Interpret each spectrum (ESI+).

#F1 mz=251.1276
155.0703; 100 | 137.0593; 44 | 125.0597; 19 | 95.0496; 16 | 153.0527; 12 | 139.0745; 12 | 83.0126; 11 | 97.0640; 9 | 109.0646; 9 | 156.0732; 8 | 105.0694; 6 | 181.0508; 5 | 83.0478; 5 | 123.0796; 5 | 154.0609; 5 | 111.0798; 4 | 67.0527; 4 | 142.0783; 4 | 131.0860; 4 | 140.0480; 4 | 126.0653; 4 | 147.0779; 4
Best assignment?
Composition C14H19O4+; not identified further. (p = 1.00). RT = 3.7 min.
Annotated peaks: 155.0703: C8H11O3+ (C6H8O lost); 139.0745: C8H11O2+ (C6H8O2 lost); 125.0597: C7H9O2+ (C7H10O2 lost); 111.0798: C7H11O+ (C7H8O3 lost); 109.0646: C7H9O+ (C7H10O3 lost); 105.0694: C8H9+ (C6H10O4 lost); 97.0640: C6H9O+ (C8H10O3 lost); 95.0496: C6H7O+ (C8H12O3 lost); 83.0126: C4H3O2+ (C10H16O2 lost)

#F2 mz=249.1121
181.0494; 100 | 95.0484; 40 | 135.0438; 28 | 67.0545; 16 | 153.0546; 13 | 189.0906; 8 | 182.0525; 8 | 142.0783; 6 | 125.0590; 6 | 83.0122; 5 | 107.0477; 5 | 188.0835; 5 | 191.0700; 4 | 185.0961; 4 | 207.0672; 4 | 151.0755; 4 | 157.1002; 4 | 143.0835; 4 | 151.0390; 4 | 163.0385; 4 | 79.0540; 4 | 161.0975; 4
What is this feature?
Composition C14H17O4+; not identified further. (p = 1.00). RT = 3.7 min.
Annotated peaks: 191.0700: C11H11O3+ (C3H6O lost); 189.0906: C12H13O2+ (C2H4O2 lost); 185.0961: C13H13O+ (CH2O2 + H2O lost); 181.0494: C9H9O4+ (C5H8 lost); 153.0546: C8H9O3+ (C6H8O lost); 135.0438: C8H7O2+ (C6H10O2 lost); 125.0590: C7H9O2+ (C7H8O2 lost); 95.0484: C6H7O+ (C8H10O3 lost); 83.0122: C4H3O2+ (C10H14O2 lost); 67.0545: C5H7+ (C9H10O4 lost)

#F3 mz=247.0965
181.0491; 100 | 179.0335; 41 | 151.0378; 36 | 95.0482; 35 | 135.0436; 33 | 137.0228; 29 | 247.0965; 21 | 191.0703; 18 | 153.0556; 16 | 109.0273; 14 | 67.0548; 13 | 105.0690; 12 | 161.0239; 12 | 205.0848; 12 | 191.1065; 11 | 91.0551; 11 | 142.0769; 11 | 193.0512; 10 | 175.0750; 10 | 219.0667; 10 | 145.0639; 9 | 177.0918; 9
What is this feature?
Composition C14H15O4+; not identified further. (p = 0.91). RT = 3.6 min.
Annotated peaks: 247.0965: C14H15O4+ precursor; 205.0848: C12H13O3+ (C2H2O lost); 191.1065: C12H15O2+ (C2O2 lost); 191.0703: C11H11O3+ (C3H4O lost); 181.0491: C9H9O4+ (C5H6 lost); 179.0335: C9H7O4+ (C5H8 lost); 175.0750: C11H11O2+ (C3H4O2 lost); 161.0239: C9H5O3+ (C5H10O lost); 151.0378: C8H7O3+ (C6H8O lost); 145.0639: C10H9O+ (C4H6O3 lost); 142.0769: C11H10+•; 137.0228: C7H5O3+ (C7H10O lost); 135.0436: C8H7O2+ (C6H8O2 lost); 109.0273: C6H5O2+ (C8H10O2 lost); 105.0690: C8H9+ (C6H6O4 lost); 95.0482: C6H7O+ (C8H8O3 lost); 67.0548: C5H7+ (C9H8O4 lost)

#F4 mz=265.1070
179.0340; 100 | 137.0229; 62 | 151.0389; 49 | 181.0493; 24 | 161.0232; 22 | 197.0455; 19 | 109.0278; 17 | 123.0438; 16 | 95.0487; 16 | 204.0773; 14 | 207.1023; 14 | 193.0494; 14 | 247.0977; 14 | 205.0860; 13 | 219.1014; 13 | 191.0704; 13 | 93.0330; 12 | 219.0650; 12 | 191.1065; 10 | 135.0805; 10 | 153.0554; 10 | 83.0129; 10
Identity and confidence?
Composition C14H17O5+; not identified further. (p = 1.00). RT = 3.6 min.
Annotated peaks: 219.1014: C13H15O3+ (CH2O2 lost); 219.0650: C12H11O4+ (C2H6O lost); 205.0860: C12H13O3+ (C2H4O2 lost); 204.0773: C12H12O3+•; 193.0494: C10H9O4+ (C4H8O lost); 191.1065: C12H15O2+ (C2H2O3 lost); 191.0704: C11H11O3+ (C3H6O2 lost); 181.0493: C9H9O4+ (C5H8O lost); 179.0340: C9H7O4+ (C5H10O lost); 161.0232: C9H5O3+ (C5H12O2 lost); 151.0389: C8H7O3+ (C6H10O2 lost); 137.0229: C7H5O3+ (C7H12O2 lost); 135.0805: C9H11O+ (C5H6O4 lost); 109.0278: C6H5O2+ (C8H12O3 lost); 95.0487: C6H7O+ (C8H10O4 lost); 93.0330: C6H5O+ (C8H12O4 lost); 83.0129: C4H3O2+ (C10H14O3 lost)

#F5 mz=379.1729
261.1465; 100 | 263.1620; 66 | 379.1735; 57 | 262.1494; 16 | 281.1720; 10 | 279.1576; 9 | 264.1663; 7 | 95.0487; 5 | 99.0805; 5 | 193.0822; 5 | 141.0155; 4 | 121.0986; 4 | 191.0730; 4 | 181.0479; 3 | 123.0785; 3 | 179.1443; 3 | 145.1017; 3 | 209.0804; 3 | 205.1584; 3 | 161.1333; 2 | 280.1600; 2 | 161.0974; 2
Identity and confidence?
Likely formula C18H28O7 ([M+Na]+, ion C18H28NaO7+). (p = 0.95). RT = 3.6 min.
Annotated peaks: 379.1735: C18H28NaO7+ precursor; 281.1720: C14H26NaO4+ (C4H2O3 lost); 193.0822: C9H14NaO3+ (C9H14O4 lost); 141.0155: C4H6NaO4+; 99.0805: C6H11O+; 95.0487: C6H7O+

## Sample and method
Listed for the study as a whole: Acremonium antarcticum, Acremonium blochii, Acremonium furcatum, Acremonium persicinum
Acquired on: impact HD
Study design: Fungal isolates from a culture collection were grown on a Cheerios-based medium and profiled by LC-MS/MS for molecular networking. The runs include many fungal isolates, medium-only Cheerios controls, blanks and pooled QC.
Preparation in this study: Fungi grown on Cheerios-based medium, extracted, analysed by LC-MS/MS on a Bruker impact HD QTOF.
Method: LC-MS/MS, Bruker impact HD
Medium: Cheerios-based medium
Data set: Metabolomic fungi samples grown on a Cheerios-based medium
